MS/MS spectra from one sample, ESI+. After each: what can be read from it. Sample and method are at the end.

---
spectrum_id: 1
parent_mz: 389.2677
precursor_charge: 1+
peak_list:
  81.070: 12  # C6H9+
  93.070: 14  # C7H9+
  95.086: 20  # C7H11+
  105.070: 14  # C8H9+
  107.086: 12  # C8H11+
  119.086: 12  # C9H11+
  143.086: 12  # C11H11+
  145.101: 14  # C11H13+
  157.101: 15  # C12H13+
  197.133: 12  # C15H17+
  209.132: 11  # C16H17+
  245.153: 16  # C16H21O2+
  271.169: 18  # C18H23O2+
  317.226: 20  # C24H29+ loss of H8O4
  335.236: 57  # C24H31O+ loss of 3 H2O
  353.247: 100  # C24H33O2+ loss of 2 H2O
  371.258: 50  # C24H35O3+ loss of H2O
  389.268: 32  # C24H37O4+ (precursor)
Interpretation: Ion formula C24H37O4+; adduct and structure open. Class: Steroids and steroid derivatives. Retention 2.6 min.

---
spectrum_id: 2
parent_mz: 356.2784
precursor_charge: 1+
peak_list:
  57.071: 43  # C4H9+
  89.060: 19
  91.055: 4  # C7H7+
  93.070: 13  # C7H9+
  95.049: 4  # C6H7O+
  121.065: 48  # C8H9O+
  133.086: 10
  165.091: 21  # C10H13O2+
  227.128: 100  # C12H19O4+
Interpretation: Ion formula C20H38NO4+; adduct and structure open. Class: Benzene and substituted derivatives. Retention 3.0 min.

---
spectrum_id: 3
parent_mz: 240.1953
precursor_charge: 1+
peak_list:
  57.071: 8  # C4H9+
  74.097: 6  # C4H12N+
  111.044: 88  # C6H7O2+
  128.144: 12  # C8H18N+
  130.159: 100  # C8H20N+
  240.195: 12  # C14H26NO2+ (precursor)
Interpretation: Ion formula C14H26NO2+; adduct and structure open. Retention 2.8 min.

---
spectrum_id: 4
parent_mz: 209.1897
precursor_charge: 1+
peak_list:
  55.055: 8  # C4H7+
  57.071: 19  # C4H9+
  59.050: 9  # C3H7O+
  69.071: 12  # C5H9+
  83.086: 15  # C6H11+
  85.102: 14  # C6H13+
  93.070: 12  # C7H9+
  95.086: 30  # C7H11+
  97.065: 9  # C6H9O+
  107.086: 24  # C8H11+
  109.101: 17  # C8H13+
  111.081: 10  # C7H11O+ loss of C7H14
  121.101: 11  # C9H13+ loss of C5H12O
  125.096: 32  # C8H13O+ loss of C6H12
  135.117: 23  # C10H15+ loss of C4H10O
  153.127: 46  # C10H17O+ loss of C4H8
  167.143: 9  # C11H19O+ loss of C3H6
  209.190: 100  # C14H25O+ (precursor)
Interpretation: Ion formula C14H25O+; adduct and structure open. Retention 2.9 min.
Structure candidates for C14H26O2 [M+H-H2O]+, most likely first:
- 2,4,7,9-Tetramethyl-5-decyne-4,7-diol, CC(C)CC(C)(O)C#CC(C)(O)CC(C)C (0.30)
- not listed (0.70)

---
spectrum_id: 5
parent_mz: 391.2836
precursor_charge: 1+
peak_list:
  57.071: 9  # C4H9+
  71.086: 10  # C5H11+
  81.070: 15  # C6H9+
  93.070: 13  # C7H9+
  95.086: 13  # C7H11+
  105.070: 14  # C8H9+
  107.086: 12  # C8H11+
  119.086: 13  # C9H11+
  133.101: 13  # C10H13+
  145.101: 13  # C11H13+
  147.117: 11  # C11H15+
  149.023: 68  # C8H5O3+
  159.117: 16  # C12H15+
  167.034: 8  # C8H7O4+
  213.164: 12  # C16H21+
  337.253: 11  # C24H33O+ loss of 3 H2O
  355.263: 100  # C24H35O2+ loss of 2 H2O
  373.274: 18  # C24H37O3+ loss of H2O
Interpretation: Ion formula C24H39O4+; adduct and structure open. Class: Steroids and steroid derivatives. Retention 2.8 min.
Structure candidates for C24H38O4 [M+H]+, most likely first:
- CC(CCC(=O)O)C1CCC2C3CC(=O)C4CC(O)CCC4(C)C3CCC12C (0.11)
- 3beta-Hydroxy-11-oxo-5beta-cholan-24-oic Acid, CC(CCC(=O)O)C1CCC2C3CCC4CC(O)CCC4(C)C3C(=O)CC12C (0.06)
- 3beta,7beta-Dihydroxychol-5-en-24-oic Acid, CC(CCC(=O)O)C1CCC2C3C(O)C=C4CC(O)CCC4(C)C3CCC12C (0.06)
- 3alpha,12beta-Dihydroxy-5beta-chol-9(11)-en-24-oic Acid, CC(CCC(=O)O)C1CCC2C3CCC4CC(O)CCC4(C)C3=CC(O)C12C (0.05)
- CC(CCC(=O)O)C1CCC2C3C4OC4C4CC(O)CCC4(C)C3CCC12C (0.03)
- not listed (0.69)

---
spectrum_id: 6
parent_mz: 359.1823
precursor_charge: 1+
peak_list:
  55.055: 19  # C4H7+
  57.034: 14  # C3H5O+
  67.055: 67  # C5H7+
  69.071: 13  # C5H9+
  79.055: 55  # C6H7+
  81.070: 44  # C6H9+
  91.055: 62  # C7H7+
  93.070: 50  # C7H9+
  95.086: 32  # C7H11+
  105.070: 29  # C8H9+
  107.086: 19  # C8H11+
  117.070: 24  # C9H9+
  119.086: 24  # C9H11+
  129.055: 15  # C6H9O3+
  131.086: 28  # C10H11+
  133.102: 15  # C10H13+
  145.101: 14  # C11H13+
  359.183: 100  # C19H28NaO5+ (precursor)
Interpretation: Best ion formula, uncertain: C19H28NaO5+. Another ion of the same compound would help confirm this. Retention 2.8 min.

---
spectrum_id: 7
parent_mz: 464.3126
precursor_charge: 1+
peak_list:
  55.055: 17  # C4H7+
  57.071: 11  # C4H9+
  62.061: 100  # C2H8NO+
  67.055: 6  # C5H7+
  69.071: 27  # C5H9+
  71.086: 9  # C5H11+
  75.045: 12  # C3H7O2+
  81.070: 10  # C6H9+
  83.086: 22  # C6H11+
  85.102: 6  # C6H13+
  95.086: 11  # C7H11+
  97.102: 22  # C7H13+
  98.985: 53  # H4O4P+
  111.117: 11  # C8H15+
  155.011: 11  # C3H8O5P+
  173.021: 37  # C3H10O6P+
  423.286: 37  # C21H44O6P+ loss of C2H3N
  448.314: 14
Interpretation: Ion formula C23H47NO6P+; adduct and structure open. Class: Glycerophospholipids. Retention 3.0 min.

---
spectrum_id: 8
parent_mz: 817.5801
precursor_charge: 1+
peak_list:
  81.070: 7  # C6H9+
  93.070: 6  # C7H9+
  95.086: 8  # C7H11+
  105.070: 9  # C8H9+
  107.086: 9  # C8H11+
  119.086: 9  # C9H11+
  131.086: 6  # C10H11+
  133.101: 8  # C10H13+
  145.101: 11  # C11H13+
  147.117: 7  # C11H15+
  157.101: 5  # C12H13+
  159.117: 10  # C12H15+
  185.133: 6  # C14H17+
  199.148: 8  # C15H19+
  213.164: 10  # C16H21+
  337.252: 6  # C24H33O+
  355.263: 100  # C24H35O2+
  373.273: 64  # C24H37O3+
Interpretation: Ion formula C48H81O10+; adduct and structure open. Class: Steroids and steroid derivatives. Retention 2.7 min.
Structure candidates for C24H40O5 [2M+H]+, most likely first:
- Muricholic acid, CC(CCC(=O)O)C1CCC2C3C(O)C(O)C4CC(O)CCC4(C)C3CCC12C (0.30)
- 3a,4b,7a-trihydroxy-5b-cholanoic acid, CC(CCC(=O)O)C1CCC2C3C(O)CC4C(O)C(O)CCC4(C)C3CCC12C (0.03)
- not listed (0.67)

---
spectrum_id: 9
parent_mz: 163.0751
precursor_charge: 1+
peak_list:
  79.055: 5  # C6H7+ loss of C4H4O2
  93.070: 5  # C7H9+ loss of C3H2O2
  95.050: 6  # C6H7O+ loss of C4H4O
  105.034: 100  # C7H5O+ loss of C3H6O
  107.049: 4  # C7H7O+ loss of C3H4O
  107.086: 5  # C8H11+ loss of C2O2
  121.065: 6  # C8H9O+ loss of C2H2O
  133.028: 5  # C8H5O2+ loss of C2H6
  135.044: 6  # C8H7O2+ loss of C2H4
  145.101: 5
  163.075: 29  # C10H11O2+ (precursor)
Interpretation: Ion formula C10H11O2+; adduct and structure open. Retention 2.7 min.

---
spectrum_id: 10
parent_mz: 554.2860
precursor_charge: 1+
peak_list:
  55.055: 4  # C4H7+
  57.034: 6  # C3H5O+
  67.055: 23  # C5H7+
  79.055: 22  # C6H7+
  81.070: 12  # C6H9+
  91.055: 30  # C7H7+
  93.070: 16  # C7H9+
  95.086: 8  # C7H11+
  103.039: 6  # C4H7O3+
  105.070: 14  # C8H9+
  107.086: 5  # C8H11+
  117.070: 10  # C9H9+
  119.086: 9  # C9H11+
  129.070: 5  # C10H9+
  131.086: 10  # C10H11+
  133.101: 4  # C10H13+
  145.101: 4  # C11H13+
  413.268: 100
Interpretation: C28H45NO8P+ fits the precursor and fragments; [M+H]+ of C28H44NO8P. Structure not assigned. Retention 2.9 min.

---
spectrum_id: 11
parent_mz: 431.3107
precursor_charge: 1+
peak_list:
  55.055: 12  # C4H7+
  60.045: 44  # C2H6NO+
  69.071: 22  # C5H9+
  81.070: 12  # C6H9+
  83.086: 17  # C6H11+
  86.097: 12  # C5H12N+
  88.040: 13  # C3H6NO2+
  97.102: 12  # C7H13+
  106.050: 85  # C3H8NO3+
  116.034: 43  # C4H6NO3+
  121.101: 12  # C9H13+
  145.061: 100  # C5H9N2O3+
  163.071: 20  # C5H11N2O4+
  280.262: 13
  298.274: 26  # C18H36NO2+
  326.269: 83  # C19H36NO3+
  395.291: 19  # C22H39N2O4+ loss of 2 H2O
  413.300: 81  # C22H41N2O5+ loss of H2O
Interpretation: C22H43N2O6+; most likely C22H42N2O6 as [M+H]+. No structure assigned. Class: Carboxylic acids and derivatives. Retention 3.0 min.
Structure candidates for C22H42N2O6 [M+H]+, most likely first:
- N-3-hydroxy-13-methyl-hexadecanoyl glycyl-serine, CC(C)CCCCCCCCCCCC(O)CC(=O)NCC(=O)NC(CO)C(=O)O (0.30)
- CCCCCCCCCCCCCCC(O)CC(=O)NCC(=O)NC(CO)C(=O)O (in silico) (0.03)
- CCCC(C)CCCCCCCCCC(O)CC(=O)NCC(=O)NC(CO)C(=O)O (0.03)
- not listed (0.64)

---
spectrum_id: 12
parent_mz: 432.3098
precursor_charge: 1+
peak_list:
  76.040: 31  # C2H6NO2+
  81.070: 17  # C6H9+
  93.070: 12  # C7H9+
  95.086: 15  # C7H11+
  105.070: 12  # C8H9+
  107.086: 17  # C8H11+
  119.086: 12  # C9H11+
  121.101: 13  # C9H13+
  133.101: 13  # C10H13+
  135.117: 12  # C10H15+
  147.117: 13  # C11H15+
  158.081: 12  # C7H12NO3+
  159.117: 11  # C12H15+
  161.133: 11  # C12H17+
  201.164: 13  # C15H21+
  321.257: 14  # C24H33+
  339.268: 24  # C24H35O+ loss of C2H7NO3
  414.300: 100  # C26H40NO3+ loss of H2O
Interpretation: Ion formula C26H42NO4+; adduct and structure open. Class: Steroids and steroid derivatives. Possibly formed in the source. Retention 2.7 min.

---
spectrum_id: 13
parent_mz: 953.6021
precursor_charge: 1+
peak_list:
  70.066: 91  # C4H8N+
  72.081: 39  # C4H10N+
  74.061: 10  # C3H8NO+
  83.061: 15  # C4H7N2+
  84.045: 30  # C4H6NO+
  84.081: 100  # C5H10N+
  86.097: 85  # C5H12N+
  87.056: 9  # C3H7N2O+
  91.055: 9  # C7H7+
  93.045: 8  # C5H5N2+
  101.071: 8  # C4H9N2O+
  102.055: 11  # C4H8NO2+
  104.053: 7
  110.072: 84
  120.081: 43  # C8H10N+
  129.102: 54  # C6H13N2O+
  136.076: 22  # C8H10NO+
  488.298: 79
Interpretation: Ion formula C52H86N2NaO12+; adduct and structure open. Another ion of the same compound would help confirm this. Retention 2.6 min.

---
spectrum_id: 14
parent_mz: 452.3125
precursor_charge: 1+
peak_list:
  55.055: 8  # C4H7+
  56.050: 6  # C3H6N+
  57.071: 7  # C4H9+
  58.066: 5  # C3H8N+
  67.055: 4  # C5H7+
  69.071: 7  # C5H9+
  70.066: 4  # C4H8N+
  83.086: 6  # C6H11+
  84.081: 25  # C5H10N+
  85.029: 4  # C4H5O2+
  95.086: 4  # C7H11+
  98.985: 8  # H4O4P+
  155.010: 9  # C3H8O5P+
  280.300: 100  # C19H38N+
  298.310: 45  # C19H40NO+
  378.277: 6  # C19H41NO4P+ loss of C3H6O2
  434.303: 32  # C22H45NO5P+ loss of H2O
  452.314: 84  # C22H47NO6P+ (precursor)
Interpretation: Lipid LPE O-17:1 (C22H46NO6P, [M+H]+); chains and positions are not fixed. Retention 3.0 min.

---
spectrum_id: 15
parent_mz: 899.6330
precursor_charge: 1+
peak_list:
  70.065: 18  # C4H8N+
  72.081: 8  # C4H10N+
  76.039: 14  # C2H6NO2+
  81.070: 7  # C6H9+
  84.081: 12  # C5H10N+
  86.097: 14  # C5H12N+
  107.086: 8  # C8H11+
  110.072: 12
  120.081: 8  # C8H10N+
  129.102: 7  # C6H13N2O+
  133.101: 8  # C10H13+
  158.081: 8  # C7H12NO3+
  201.164: 11  # C15H21+
  215.179: 8  # C16H23+
  321.257: 9  # C24H33+
  339.268: 14  # C24H35O+
  414.300: 100  # C26H40NO3+
  432.311: 41  # C26H42NO4+
Interpretation: Ion formula C52H87N2O10+; adduct and structure open. Class: Steroids and steroid derivatives. Retention 2.7 min.

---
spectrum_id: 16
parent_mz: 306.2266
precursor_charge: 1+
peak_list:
  57.034: 27  # C3H5O+
  57.071: 8  # C4H9+
  70.066: 6  # C4H8N+
  86.061: 6  # C4H8NO+
  88.076: 14  # C4H10NO+
  232.154: 100  # C11H22NO4+ loss of C4H10O
  278.233: 12  # C14H32NO4+ loss of CO
  288.217: 22  # C15H30NO4+ loss of H2O
  306.227: 6  # C15H32NO5+ (precursor)
Interpretation: C15H32NO5+; most likely C15H31NO5 as [M+H]+. No structure assigned. Class: Organooxygen compounds. Retention 2.6 min.
Structure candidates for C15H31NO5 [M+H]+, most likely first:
- CCCCOCC(O)CN(C=O)CC(O)COCCCC (in silico) (0.16)
- not listed (0.84)

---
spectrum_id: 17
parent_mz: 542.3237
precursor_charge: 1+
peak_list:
  60.081: 7  # C3H10N+
  86.097: 33  # C5H12N+
  104.107: 8  # C5H14NO+
  125.000: 22
  184.073: 100
  542.324: 4  # C26H50NNaO7P+ (precursor)
Interpretation: Ion formula C26H50NNaO7P+; adduct and structure open. Another ion of the same compound would help confirm this. Retention 2.8 min.

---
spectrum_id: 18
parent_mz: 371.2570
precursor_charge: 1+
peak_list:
  67.055: 12  # C5H7+
  81.070: 15  # C6H9+
  93.070: 18  # C7H9+
  95.086: 17  # C7H11+
  105.070: 16  # C8H9+
  107.086: 11  # C8H11+
  119.086: 13  # C9H11+
  131.086: 14  # C10H11+
  145.101: 15  # C11H13+
  157.101: 14  # C12H13+
  159.117: 14  # C12H15+
  169.101: 12  # C13H13+
  197.133: 12  # C15H17+
  211.148: 12  # C16H19+
  317.227: 11  # C24H29+ loss of 3 H2O
  335.237: 41  # C24H31O+ loss of 2 H2O
  353.247: 86  # C24H33O2+ loss of H2O
  371.258: 100  # C24H35O3+ (precursor)
Interpretation: Level 3: related to the [M+H-H2O]+ ion of Gitoxigenin, CC12CCC(O)CC1CCC1C2CCC2(C)C(C3=CC(=O)OC3)C(O)CC12O, with +CH2 -O (-1.9793 Da). 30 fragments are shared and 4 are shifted. Ion formula C24H35O3+. The formula is firmer than the structure. Retention 2.6 min.

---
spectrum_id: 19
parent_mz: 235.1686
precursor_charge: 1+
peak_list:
  57.071: 29  # C4H9+
  123.044: 3  # C7H7O2+
  179.107: 21  # C11H15O2+ loss of C4H8
  235.169: 100  # C15H23O2+ (precursor)
Interpretation: Ion formula C15H23O2+; adduct and structure open. Retention 3.0 min.

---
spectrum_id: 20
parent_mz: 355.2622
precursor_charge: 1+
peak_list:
  81.070: 15  # C6H9+
  91.055: 7  # C7H7+
  93.070: 12  # C7H9+
  95.086: 12  # C7H11+
  105.070: 17  # C8H9+
  107.086: 13  # C8H11+
  119.086: 11  # C9H11+
  121.101: 7  # C9H13+
  131.086: 7  # C10H11+
  133.101: 12  # C10H13+
  145.101: 11  # C11H13+
  147.117: 8  # C11H15+
  159.117: 13  # C12H15+
  161.132: 7  # C12H17+
  185.133: 7  # C14H17+
  199.148: 7  # C15H19+
  213.164: 9  # C16H21+
  355.263: 100  # C24H35O2+ (precursor)
Interpretation: Ion formula C24H35O2+; adduct and structure open. Class: Steroids and steroid derivatives. Retention 2.8 min.

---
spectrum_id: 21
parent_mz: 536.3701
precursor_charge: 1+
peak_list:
  60.082: 15  # C3H10N+
  71.074: 6
  86.097: 48  # C5H12N+
  104.107: 90  # C5H14NO+
  125.000: 28  # C2H6O4P+
  184.073: 100  # C5H15NO4P+
  518.361: 7  # C27H53NO6P+ loss of H2O
  536.371: 36  # C27H55NO7P+ (precursor)
Interpretation: Level 3: LPC 19:1 | C27H54NO7P | [M+H]+. Double-bond position and branching are not determined. Retention 3.0 min.

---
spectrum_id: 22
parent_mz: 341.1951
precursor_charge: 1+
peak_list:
  55.055: 9  # C4H7+
  57.071: 22  # C4H9+
  67.055: 11  # C5H7+
  70.066: 16
  71.050: 22  # C4H7O+
  71.086: 15  # C5H11+
  81.071: 16  # C6H9+
  83.050: 11  # C5H7O+
  95.086: 14  # C7H11+
  101.060: 11  # C5H9O2+
  107.050: 72  # C7H7O+
  119.070: 11  # C5H11O3+
  149.060: 47  # C9H9O2+
  163.112: 52  # C11H15O+
  267.123: 100  # C14H19O5+ loss of C4H10O
  285.133: 14  # C14H21O6+ loss of C4H8
  323.185: 19
  323.304: 11
Interpretation: The ion is best explained as C18H29O6+. Retention 2.8 min.

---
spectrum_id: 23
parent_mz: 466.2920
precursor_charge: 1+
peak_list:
  55.055: 12  # C4H7+
  62.061: 32  # C2H8NO+
  67.055: 10  # C5H7+
  69.071: 17  # C5H9+
  81.070: 13  # C6H9+
  83.086: 10  # C6H11+
  86.097: 18  # C5H12N+
  95.086: 14  # C7H11+
  98.984: 9  # H4O4P+
  104.107: 23  # C5H14NO+
  125.000: 10  # C2H6O4P+
  184.074: 9  # C5H15NO4P+
  294.281: 9  # C19H36NO+
  325.273: 100  # C20H37O3+
  337.253: 11
  412.284: 33  # C19H43NO6P+ loss of C3H2O
  430.295: 9
  448.282: 8  # C22H43NO6P+ loss of H2O
Interpretation: Ion formula C22H45NO7P+; adduct and structure open. Class: Glycerophospholipids. Retention 2.9 min.

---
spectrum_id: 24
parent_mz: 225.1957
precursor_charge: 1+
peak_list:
  55.055: 8  # C4H7+
  57.071: 3  # C4H9+
  61.040: 14
  67.055: 3  # C5H7+
  69.071: 3  # C5H9+
  81.071: 6  # C6H9+
  83.086: 13  # C6H11+ (piece *C1CCCCC1)
  93.070: 2  # C7H9+
  95.086: 5  # C7H11+
  100.112: 32  # C6H14N+ (piece *NC1CCCCC1)
  109.101: 2  # C8H13+
  119.086: 3  # C9H11+
  121.101: 2  # C9H13+
  123.117: 2  # C9H15+
  143.118: 11  # C7H15N2O+ (piece *NC(=O)NC1CCCCC1)
  147.117: 3  # C11H15+ loss of C2H10N2O
  207.138: 2
  225.196: 100  # C13H25N2O+ (precursor)
Interpretation: Best structure, with high confidence: Dicyclohexylurea, O=C(NC1CCCCC1)NC1CCCCC1 (C13H24N2O, [M+H]+). Class: Organic carbonic acids and derivatives. Retention 2.8 min.
Structure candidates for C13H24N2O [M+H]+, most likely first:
- Dicyclohexylurea, O=C(NC1CCCCC1)NC1CCCCC1 (0.94)
- not listed (0.06)

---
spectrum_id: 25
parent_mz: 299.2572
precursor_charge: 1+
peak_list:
  55.055: 60  # C4H7+
  57.071: 27  # C4H9+
  67.055: 47  # C5H7+
  69.071: 100  # C5H9+
  79.055: 20  # C6H7+
  81.070: 68  # C6H9+
  83.086: 77  # C6H11+
  93.070: 21  # C7H9+
  95.086: 66  # C7H11+
  97.102: 67  # C7H13+
  107.086: 18  # C8H11+
  109.102: 36  # C8H13+
  111.117: 27  # C8H15+
  121.101: 21  # C9H13+
  149.132: 18  # C11H17+
  245.226: 31  # C18H29+ loss of 3 H2O
  263.237: 36  # C18H31O+ loss of 2 H2O
  281.246: 20
Interpretation: Ion formula C18H35O3+; adduct and structure open. Retention 3.0 min.

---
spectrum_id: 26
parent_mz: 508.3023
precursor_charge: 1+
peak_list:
  55.055: 13  # C4H7+
  57.071: 5  # C4H9+
  60.082: 12  # C3H10N+
  67.055: 12  # C5H7+
  69.071: 18  # C5H9+
  81.070: 12  # C6H9+
  83.086: 13  # C6H11+
  86.097: 28  # C5H12N+
  88.040: 5  # C3H6NO2+
  93.070: 6  # C7H9+
  95.086: 14  # C7H11+
  97.102: 7  # C7H13+
  104.107: 100  # C5H14NO+
  109.102: 6  # C8H13+
  121.101: 7  # C9H13+
  125.000: 17  # C2H6O4P+
  184.073: 20  # C5H15NO4P+
  367.284: 88  # C22H39O4+
Interpretation: Ion formula C24H47NO8P+; adduct and structure open. Retention 3.0 min.

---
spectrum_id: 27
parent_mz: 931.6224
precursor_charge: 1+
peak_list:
  70.066: 21  # C4H8N+
  72.081: 10  # C4H10N+
  76.040: 21  # C2H6NO2+
  84.081: 19  # C5H10N+
  86.097: 15  # C5H12N+
  110.072: 15
  158.081: 12  # C7H12NO3+
  159.117: 10  # C12H15+
  199.148: 12  # C15H19+
  209.132: 24  # C16H17+
  213.164: 14  # C16H21+
  227.143: 14  # C16H19O+
  319.241: 21
  337.252: 39  # C24H33O+
  412.284: 100  # C26H38NO3+
  430.295: 89
  448.305: 33
  466.316: 25  # C26H44NO6+
Interpretation: Ion formula C52H87N2O12+; adduct and structure open. Class: Steroids and steroid derivatives. Retention 2.6 min.

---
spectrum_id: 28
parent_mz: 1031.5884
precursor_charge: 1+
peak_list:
  72.081: 9  # C4H10N+
  84.081: 16  # C5H10N+
  86.097: 15  # C5H12N+
  110.072: 15
  120.081: 10  # C8H10N+
  126.022: 43  # C2H8NO3S+
  129.102: 9  # C6H13N2O+
  159.117: 8  # C12H15+
  199.148: 10  # C15H19+
  208.064: 10
  209.132: 16
  213.163: 8  # C16H21+
  227.143: 13  # C16H19O+
  319.241: 16
  337.252: 29
  462.267: 100
  480.277: 49
  498.288: 23
Interpretation: Ion formula C52H91N2O14S2+; adduct and structure open. Class: Steroids and steroid derivatives. Retention 2.6 min.
Structure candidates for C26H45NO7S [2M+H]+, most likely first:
- Taurocholic acid, CC(CCC(=O)NCCS(=O)(=O)O)C1CCC2C3C(O)CC4CC(O)CCC4(C)C3CC(O)C12C (0.30)
- not listed (0.70)

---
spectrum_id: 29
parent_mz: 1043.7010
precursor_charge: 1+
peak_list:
  86.097: 43  # C5H12N+
  104.107: 79  # C5H14NO+
  125.000: 25  # C2H6O4P+
  184.073: 100  # C5H15NO4P+
  504.345: 7  # C26H51NO6P+
  522.355: 95
  1043.703: 13  # C52H105N2O14P2+ (precursor)
Interpretation: Ion formula C52H105N2O14P2+; adduct and structure open. Class: Glycerophospholipids. Retention 3.0 min.

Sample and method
Sample origin: Golden Syrian hamster
Acquired on: Q Exactive Plus
Health: infected with Leishmania donovani
Method: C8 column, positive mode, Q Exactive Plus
Treatment: antibiotics
Material: gut
Title: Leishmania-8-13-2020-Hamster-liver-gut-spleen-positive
